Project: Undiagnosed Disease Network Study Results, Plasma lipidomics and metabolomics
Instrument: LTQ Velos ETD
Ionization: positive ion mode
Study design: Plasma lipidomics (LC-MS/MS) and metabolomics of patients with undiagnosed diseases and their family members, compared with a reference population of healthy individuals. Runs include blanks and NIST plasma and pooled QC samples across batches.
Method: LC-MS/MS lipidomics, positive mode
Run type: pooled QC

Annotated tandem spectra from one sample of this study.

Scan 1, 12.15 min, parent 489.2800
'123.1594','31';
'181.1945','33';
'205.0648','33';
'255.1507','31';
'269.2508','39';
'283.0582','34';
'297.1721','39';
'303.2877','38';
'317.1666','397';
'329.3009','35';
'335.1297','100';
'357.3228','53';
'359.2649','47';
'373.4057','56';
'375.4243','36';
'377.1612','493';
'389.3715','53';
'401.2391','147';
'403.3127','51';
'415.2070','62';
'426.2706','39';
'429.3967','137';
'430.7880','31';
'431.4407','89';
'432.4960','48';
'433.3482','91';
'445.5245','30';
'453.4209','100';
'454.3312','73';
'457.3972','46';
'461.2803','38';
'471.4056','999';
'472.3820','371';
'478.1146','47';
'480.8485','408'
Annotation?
Not annotated.

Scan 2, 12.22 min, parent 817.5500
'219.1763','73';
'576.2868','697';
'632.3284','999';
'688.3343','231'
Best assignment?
No confident match or formula.

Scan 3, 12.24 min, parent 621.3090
'147.1170','39';
'159.0806','97' [C11H11O+];
'193.0413','80';
'197.1327','32';
'213.1639','105' [C16H21+];
'215.1431','284' [C15H19O+];
'223.0520','432' [C11H12O3P+];
'231.0782','31';
'241.0626','46' [C11H14O4P+];
'241.1953','48' [C18H25+];
'243.1743','94' [C17H23O+];
'271.2057','518' [C19H27O+];
'272.2091','63';
'279.1145','574' [C15H20O3P+];
'280.1179','58';
'297.1250','53' [C15H22O4P+];
'335.1772','352';
'336.1808','43';
'377.0913','57' [C15H23O7P2+];
'397.0602','73' [C17H19O7P2+];
'433.1541','281' [C19H31O7P2+];
'434.1578','42';
'453.1230','470' [C21H27O7P2+];
'454.1265','73';
'509.1855','999' [C25H35O7P2+];
'510.1886','199';
'565.2479','111' [C29H43O7P2+ (loss of C4H8)];
'621.3109','932' [C33H51O7P2+ (precursor)]
Best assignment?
Ion C33H51O7P2+, likely [M+H]+ of C33H50O7P2; structure open. Confidence 0.96.
Structure candidates for C33H50O7P2 [M+H]+, most likely first: CC(C)(C)c1ccc(OP2OCC3(CO2)COP(=O)(Oc2ccc(C(C)(C)C)cc2C(C)(C)C)OC3)c(C(C)(C)C)c1 30%; CC(C)(C)c1ccc(OP2(=O)OCC3(CO2)COP(=O)(c2ccc(C(C)(C)C)cc2C(C)(C)C)OC3)c(C(C)(C)C)c1 (in silico) 4%; none of these 66%
